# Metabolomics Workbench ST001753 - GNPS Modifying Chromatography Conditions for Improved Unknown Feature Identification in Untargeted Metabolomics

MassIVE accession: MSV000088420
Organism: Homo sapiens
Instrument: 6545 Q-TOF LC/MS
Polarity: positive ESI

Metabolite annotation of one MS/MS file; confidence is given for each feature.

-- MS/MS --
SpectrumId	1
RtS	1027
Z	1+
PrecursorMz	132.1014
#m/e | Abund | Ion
43.0424 | 41 | 
45.0335 | 142 | C2H5O+ loss of C4H9NO
58.0659 | 999 | C3H8N+ loss of C3H6O2
59.0735 | 880 | 
70.0640 | 43 | C4H8N+ loss of C2H6O2
86.0946 | 132 | 
132.1013 | 281 | C6H14NO2+ (precursor)
Assignment: The ion is C6H14NO2+. (p = 1.00).
Structure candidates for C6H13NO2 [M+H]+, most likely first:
- Alanine betaine, CC(C(=O)[O-])[N+](C)(C)C (0.27)
- something else (0.73)

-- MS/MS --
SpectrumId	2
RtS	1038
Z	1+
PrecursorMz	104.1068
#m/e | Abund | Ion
44.0503 | 119 | C2H6N+ loss of C3H8O
45.0343 | 556 | C2H5O+ loss of C3H9N
45.0577 | 49 | 
58.0655 | 287 | C3H8N+ loss of C2H6O
59.0734 | 229 | 
60.0812 | 999 | C3H10N+ loss of C2H4O
104.1071 | 384 | C5H14NO+ (precursor)
Assignment: The ion is C5H14NO+. (p = 1.00)

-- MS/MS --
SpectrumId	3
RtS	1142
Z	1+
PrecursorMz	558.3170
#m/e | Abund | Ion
86.0953 | 101 | C5H12N+
89.0595 | 15 | 
93.0615 | 17 | 
104.1069 | 999 | C5H14NO+
105.1080 | 15 | 
131.1013 | 29 | 
183.0663 | 16 | 
216.9234 | 29 | 
218.9170 | 61 | 
226.9470 | 13 | 
286.9752 | 14 | 
362.9218 | 23 | 
375.2396 | 18 | 
381.1781 | 17 | 
437.2066 | 19 | 
445.2316 | 16 | 
481.2274 | 38 | 
499.2410 | 661 | C23H41NaO8P+ loss of C3H9N
500.2448 | 94 | 
500.8693 | 12 | 
558.3144 | 734 | C26H50NNaO8P+ (precursor)
Assignment: Likely formula C26H50NO8P ([M+Na]+, ion C26H50NNaO8P+). Likely class: Glycerophospholipids. (p = 0.94)

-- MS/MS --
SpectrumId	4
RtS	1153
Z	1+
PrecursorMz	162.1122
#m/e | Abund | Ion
43.0180 | 670 | C2H3O+ loss of C5H13NO2
44.0494 | 53 | C2H6N+ loss of C5H10O3
57.0337 | 189 | C3H5O+ loss of C4H11NO2
58.0657 | 147 | C3H8N+ dimethyliminium
60.0811 | 999 | C3H10N+ protonated trimethylamine
61.0275 | 98 | C2H5O2+ loss of C5H11NO
72.0807 | 109 | 
73.0818 | 81 | 
85.0287 | 835 | C4H5O2+ acylcarnitine marker
102.0913 | 443 | C5H12NO+ loss of C2H4O2
103.0392 | 949 | C4H7O3+ from *CC(O)CC(=O)O
162.1104 | 688 | C7H16NO3+ (precursor)
Assignment: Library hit: Carnitine; C7H16NO3; [M]+; C[N+](C)(C)CC(O)CC(=O)O. No standard was run, so an isomer is possible. Class: Organic nitrogen compounds / Organonitrogen compounds.

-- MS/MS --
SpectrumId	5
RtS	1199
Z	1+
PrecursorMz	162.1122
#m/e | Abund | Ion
41.0400 | 20 | 
43.0183 | 535 | C2H3O+ loss of C5H13NO2
44.0502 | 24 | 
45.0583 | 25 | 
57.0341 | 94 | C3H5O+ loss of C4H11NO2
58.0652 | 31 | 
59.0721 | 34 | 
60.0811 | 920 | C3H10N+ loss of C4H6O3
61.0293 | 10 | 
73.0828 | 12 | 
85.0287 | 493 | C4H5O2+ loss of C3H11NO
102.0912 | 513 | C5H12NO+ loss of C2H4O2
103.0390 | 999 | C4H7O3+ loss of C3H9N
162.1119 | 316 | C7H16NO3+ (precursor)
Assignment: The ion is C7H16NO3+. Likely class: Organonitrogen compounds. (p = 1.00)

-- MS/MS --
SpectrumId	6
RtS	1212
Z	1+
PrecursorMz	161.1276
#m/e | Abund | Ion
42.0338 | 39 | 
43.0187 | 137 | C2H3O+ loss of C5H14N2O
44.0503 | 198 | C2H6N+ loss of C5H11NO2
59.0700 | 31 | 
60.0807 | 107 | C3H10N+ loss of C4H7NO2
70.0653 | 91 | C4H8N+ loss of C3H9NO2
72.0810 | 999 | C4H10N+ loss of C3H7NO2
75.0621 | 13 | 
85.0243 | 16 | 
102.0798 | 34 | 
103.0380 | 14 | 
116.0698 | 106 | C5H10NO2+ loss of C2H7N
117.0463 | 15 | 
Assignment: The ion is C7H17N2O2+. (p = 0.99)

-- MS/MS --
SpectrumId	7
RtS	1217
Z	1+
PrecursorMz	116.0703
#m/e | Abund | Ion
42.0342 | 570 | C2H4N+ loss of C3H6O2
42.0595 | 10 | 
43.0175 | 51 | C2H3O+ loss of C3H7NO
43.0418 | 147 | 
44.0504 | 883 | C2H6N+ loss of C3H4O2
45.0343 | 142 | C2H5O+ loss of C3H5NO
54.0336 | 23 | 
56.0500 | 383 | C3H6N+ loss of C2H4O2
57.0578 | 104 | 
58.0296 | 39 | 
58.0648 | 122 | C3H8N+ loss of C2H2O2
58.9009 | 10 | 
59.0133 | 68 | C2H3O2+ loss of C3H7N
70.0654 | 999 | C4H8N+ loss of CH2O2
70.0954 | 17 | 
71.0730 | 236 | 
72.0804 | 34 | 
88.0748 | 54 | C4H10NO+ loss of CO
116.0726 | 52 | 
Assignment: The ion is C5H10NO2+. (p = 1.00)

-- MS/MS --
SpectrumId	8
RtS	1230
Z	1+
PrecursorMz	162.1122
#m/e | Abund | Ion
41.0394 | 73 | C3H5+ loss of C4H11NO3
43.0184 | 486 | C2H3O+ loss of C5H13NO2
44.0498 | 17 | 
45.0576 | 18 | 
57.0340 | 150 | C3H5O+ loss of C4H11NO2
58.0657 | 34 | 
60.0811 | 901 | C3H10N+ loss of C4H6O3
72.0814 | 10 | 
73.0839 | 20 | 
85.0285 | 623 | C4H5O2+ loss of C3H11NO
102.0911 | 360 | C5H12NO+ loss of C2H4O2
103.0389 | 999 | C4H7O3+ loss of C3H9N
162.1113 | 505 | C7H16NO3+ (precursor)
Assignment: The ion is C7H16NO3+. Likely class: Organonitrogen compounds. (p = 1.00)

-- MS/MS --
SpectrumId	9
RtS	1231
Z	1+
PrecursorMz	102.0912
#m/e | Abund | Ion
43.0545 | 80 | C3H7+ loss of C2H5NO
58.0655 | 999 | C3H8N+ loss of C2H4O
59.0732 | 773 | 
72.0811 | 35 | 
74.0614 | 25 | 
87.0699 | 37 | 
102.0906 | 135 | C5H12NO+ (precursor)
Assignment: The ion is C5H12NO+. Likely class: Organonitrogen compounds. Possibly formed in the source. (p = 0.97)

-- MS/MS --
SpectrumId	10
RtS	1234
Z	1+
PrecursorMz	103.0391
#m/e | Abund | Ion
41.0396 | 268 | C3H5+ loss of CH2O3
43.0185 | 999 | C2H3O+ loss of C2H4O2
51.0229 | 181 | 
57.0335 | 265 | C3H5O+ loss of CH2O2
58.0648 | 252 | 
59.0733 | 127 | 
60.0764 | 71 | 
77.0380 | 924 | 
85.0276 | 245 | C4H5O2+ loss of H2O
85.0384 | 224 | 
Assignment: The ion is C4H7O3+. Possibly formed in the source. (p = 0.99)

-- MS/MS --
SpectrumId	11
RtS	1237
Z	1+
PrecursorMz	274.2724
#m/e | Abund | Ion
43.0195 | 6 | 
43.0554 | 66 | 
62.0626 | 75 | 
70.0656 | 26 | C4H8N+
71.0857 | 102 | C5H11+
80.9469 | 30 | 
85.0982 | 55 | 
86.0961 | 50 | 
88.0759 | 146 | C4H10NO+ loss of C12H26O
102.0921 | 38 | C5H12NO+ loss of C11H24O
106.0860 | 123 | C4H12NO2+ loss of C12H24
189.0604 | 64 | 
240.0738 | 14 | 
256.2630 | 146 | C16H34NO+ loss of H2O
256.3125 | 6 | 
274.2730 | 999 | C16H36NO2+ (precursor)
Assignment: Formula C16H35NO2, ion [M+H]+. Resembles Lauryldiethanolamine (C(CCCCCC)CCCCCN(CCO)CCO) but not peak for peak; possibly an isomer. Chain isomers are possible.

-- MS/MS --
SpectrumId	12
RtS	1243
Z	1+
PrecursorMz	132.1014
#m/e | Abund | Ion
41.0385 | 122 | C3H5+ loss of C3H9NO2
43.0542 | 230 | C3H7+ loss of C3H7NO2
44.0503 | 346 | C2H6N+ loss of C4H8O2
62.9273 | 85 | 
69.0687 | 131 | C5H9+ loss of CH5NO2
70.0636 | 62 | 
78.0436 | 167 | 
78.0783 | 12 | 
84.0816 | 64 | 
86.0967 | 999 | C5H12N+ loss of CH2O2
96.0789 | 85 | 
104.0514 | 45 | 
132.1001 | 61 | C6H14NO2+ (precursor)
Assignment: Tentative: Leucine (C6H13NO2, [M+H]+), C(C(C)C)C(N)C(=O)O, or a close isomer. The isomer Norleucine (CCCCC(N)C(=O)O) fits about as well. Belongs to Organic acids and derivatives / Carboxylic acids and derivatives.
